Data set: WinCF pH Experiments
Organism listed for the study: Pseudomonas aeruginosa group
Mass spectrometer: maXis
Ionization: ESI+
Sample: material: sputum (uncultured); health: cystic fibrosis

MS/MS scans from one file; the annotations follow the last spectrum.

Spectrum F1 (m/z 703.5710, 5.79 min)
71.0419(43)
104.1063(40) <C5H14NO+>
110.0735(39)
129.1039(81)
175.1216(40)
184.0726(1000) <C5H15NO4P+>
185.0753(111)
186.0796(65)
200.1832(44)
279.2996(42)
339.2873(284) <C21H39O3+>
340.2883(42)
353.1737(49)
437.1908(52)
Spectrum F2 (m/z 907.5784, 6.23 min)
313.2730(251) <C19H37O3+>
314.2738(85)
340.2968(33)
436.2826(164)
437.2790(47)
452.3219(33)
453.1255(199)
454.1291(92)
454.2907(1000)
455.2974(208)
456.2979(106)
476.2665(37)
518.3217(36)
522.3469(35)
Spectrum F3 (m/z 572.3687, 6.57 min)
104.1063(313) <C5H14NO+>
125.0010(67)
129.1013(57)
159.0918(57)
184.0720(1000) <C5H15NO4P+>
185.0772(122)
254.2407(75)
258.1130(73) <C15H16NO3+>
294.2489(62)
301.1438(75) <C18H21O4+>
337.3618(58)
483.2467(61)
554.3613(105) <C30H53NO6P+ loss of H2O>
572.3667(220) <C30H55NO7P+ precursor>
Spectrum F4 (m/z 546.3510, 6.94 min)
104.1062(850) <C5H14NO+>
131.0874(98)
146.9800(220)
184.0717(643) <C9H12O4+•>
258.1110(141)
258.2786(95) <C16H36NO+>
265.1181(105)
341.3057(232) <C21H41O3+>
449.4052(101)
487.2763(1000) <C23H45NaO7P+ loss of C3H9N>
488.2781(244)
488.3193(134)
489.2838(97)
546.3436(169)
Spectrum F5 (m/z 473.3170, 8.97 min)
146.1897(29)
147.1198(26)
165.0955(30)
175.8219(30)
249.0677(85) <C13H14O3P+>
249.1170(26)
304.8488(30)
305.1282(396) <C17H22O3P+ loss of C12H24>
306.1329(104)
361.1924(1000) <C21H30O3P+ loss of C8H16>
362.1939(229)
363.1960(64)
417.2563(112) <C25H38O3P+ loss of C4H8>
418.2551(63)
Spectrum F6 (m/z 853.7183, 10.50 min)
62.0179(132)
95.0882(146)
149.1333(125) <C11H17+>
184.0715(1000)
265.2630(130) <C17H33N2+>
331.2477(158)
369.3447(113) <C22H45N2O2+>
387.2868(134)
548.4860(115)
658.6339(139)
782.5692(120)
848.0892(139)
850.7368(117)
853.7230(252) <C50H98N2O6P+ precursor>
Spectrum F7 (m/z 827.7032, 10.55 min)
92.1001(89)
126.0054(130) <C4H2N2O3+•>
182.9855(95)
184.0724(1000) <C5H15NO4P+>
185.0756(160)
186.0799(87)
305.3094(89)
306.2826(113)
359.2611(99)
387.2874(101)
571.4590(134) <C32H64N2O4P+>
599.4977(83)
689.6405(83)
756.5392(93)
Spectrum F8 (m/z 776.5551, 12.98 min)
164.0079(210)
184.0728(1000) <C5H15NO4P+>
185.0769(112)
361.2668(101)
362.2801(111) <C19H41NO3P+>
387.2895(165) <C25H39O3+>
388.2945(103) <C21H43NO3P+>
389.2927(107) <C24H39NO3+•>
480.5483(191) <C33H70N+>
494.5663(152) <C34H72N+>
495.5658(133)
510.5596(107) <C34H72NO+>
774.8805(120)
776.5517(128) <C45H79NO7P+ precursor>

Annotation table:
F1 (703.5710): SM 34:1;O2, C39H79N2O6P, [M+H]+; sphingomyelin by its class-specific fragments. Sum composition; the individual chains are not resolved.
F2 (907.5784): The ion is C42H89N2O14P2+.
F3 (572.3687): Fragments are those of a lysophosphatidylcholine. Mass fits LPC 22:4, C30H54NO7P, as [M+H]+. The chain is known only by its carbons and double bonds.
F4 (546.3510): [M+Na]+ of LPC 18:0, C26H54NO7P.
F5 (473.3170): C29H46O3P+; most likely C29H45O3P as [M+H]+. No structure assigned.
Chance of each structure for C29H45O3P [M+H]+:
- 0.25 CC(C)(C)c1ccc(OP(C)(=O)Oc2ccc(C(C)(C)C)cc2C(C)(C)C)c(C(C)(C)C)c1
- 0.14 bis(2,4-ditert-butylphenyl) methyl phosphite, COP(Oc1ccc(C(C)(C)C)cc1C(C)(C)C)Oc1ccc(C(C)(C)C)cc1C(C)(C)C
- 0.11 Cc1cc(C(C)(C)C)c(OP(O)Oc2ccc(C(C)(C)C)cc2C(C)(C)C)c(C(C)(C)C)c1
- 0.50 not listed
F6 (853.7183): Level 4: C50H98N2O6P+.
F7 (827.7032): Level 3: SM 43:2;O2 | C48H95N2O6P | [M+H]+.
F8 (776.5551): Level 4: C45H79NO7P+.
